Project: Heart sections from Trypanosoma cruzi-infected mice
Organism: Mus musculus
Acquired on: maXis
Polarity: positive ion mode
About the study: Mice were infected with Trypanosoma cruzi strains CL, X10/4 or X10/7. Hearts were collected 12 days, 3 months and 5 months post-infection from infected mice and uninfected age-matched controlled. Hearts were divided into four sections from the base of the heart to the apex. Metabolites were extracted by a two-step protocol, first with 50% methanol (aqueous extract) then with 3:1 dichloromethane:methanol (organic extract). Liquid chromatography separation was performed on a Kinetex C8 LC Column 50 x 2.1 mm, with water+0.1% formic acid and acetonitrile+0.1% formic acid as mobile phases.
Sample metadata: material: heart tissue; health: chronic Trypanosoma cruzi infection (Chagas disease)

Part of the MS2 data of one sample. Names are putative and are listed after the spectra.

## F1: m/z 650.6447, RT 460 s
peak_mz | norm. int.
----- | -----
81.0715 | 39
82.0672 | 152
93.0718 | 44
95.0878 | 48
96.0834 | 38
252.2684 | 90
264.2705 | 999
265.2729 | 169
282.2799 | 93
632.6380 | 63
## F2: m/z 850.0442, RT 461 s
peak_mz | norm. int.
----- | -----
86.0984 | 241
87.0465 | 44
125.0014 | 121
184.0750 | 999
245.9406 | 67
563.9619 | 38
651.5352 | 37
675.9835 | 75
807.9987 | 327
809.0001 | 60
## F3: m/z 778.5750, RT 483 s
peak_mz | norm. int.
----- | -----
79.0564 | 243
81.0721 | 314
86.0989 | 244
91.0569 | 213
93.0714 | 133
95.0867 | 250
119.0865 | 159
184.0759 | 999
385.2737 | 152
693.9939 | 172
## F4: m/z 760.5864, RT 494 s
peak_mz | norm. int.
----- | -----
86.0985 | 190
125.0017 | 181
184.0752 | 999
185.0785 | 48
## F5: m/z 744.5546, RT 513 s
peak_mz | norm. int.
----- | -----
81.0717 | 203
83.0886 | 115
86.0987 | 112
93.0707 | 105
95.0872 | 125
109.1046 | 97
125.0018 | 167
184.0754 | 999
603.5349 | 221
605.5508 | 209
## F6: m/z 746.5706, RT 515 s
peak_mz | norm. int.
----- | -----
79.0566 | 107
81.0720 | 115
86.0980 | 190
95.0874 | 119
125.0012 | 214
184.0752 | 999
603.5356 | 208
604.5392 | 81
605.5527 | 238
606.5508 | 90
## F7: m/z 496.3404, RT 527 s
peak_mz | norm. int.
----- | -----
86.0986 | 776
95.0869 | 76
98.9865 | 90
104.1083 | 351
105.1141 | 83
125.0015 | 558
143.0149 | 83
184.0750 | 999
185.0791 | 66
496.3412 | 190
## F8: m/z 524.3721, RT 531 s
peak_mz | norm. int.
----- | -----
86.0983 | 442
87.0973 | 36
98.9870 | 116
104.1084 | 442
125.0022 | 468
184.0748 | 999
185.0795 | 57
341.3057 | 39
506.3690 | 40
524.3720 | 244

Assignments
F1 (650.6447): Fragments are those of a ceramide. Mass fits Cer 18:1;O2/24:0, C42H83NO3, as [M+H]+.
Annotated peaks: 632.6380 = C42H82NO2+ loss of H2O | 282.2799 = C18H36NO+ | 252.2684 = C17H34N+
F2 (850.0442): Unknown.
F3 (778.5750): Composition C45H81NO7P+; not identified further. Likely class: Glycerophospholipids.
Annotated peaks: 184.0759 = C12H10NO+ | 119.0865 = C9H11+
F4 (760.5864): Composition C42H83NO8P+; not identified further. Likely class: Glycerophospholipids.
Annotated peaks: 184.0752 = C12H10NO+
F5 (744.5546): Composition C41H79NO8P+; not identified further. Likely class: Glycerophospholipids.
Annotated peaks: 605.5508 = C39H73O4+ | 603.5349 = C39H71O4+ | 184.0754 = C12H10NO+ | 93.0707 = C7H9+
F6 (746.5706): Composition C41H81NO8P+; not identified further. Likely class: Glycerophospholipids.
Annotated peaks: 605.5527 = C39H73O4+ | 603.5356 = C39H71O4+ | 184.0752 = C12H10NO+
F7 (496.3404): [M+H]+ of LPC 16:0, C24H50NO7P (rule-based lipid annotation). The spectrum gives chain length, not branching or attachment site.
Annotated peaks: 496.3412 = C24H51NO7P+ precursor | 184.0750 = C12H10NO+
F8 (524.3721): [M+H]+ of LPC 18:0, C26H54NO7P (rule-based lipid annotation). Branching and the place of the chain on the backbone are not determined.
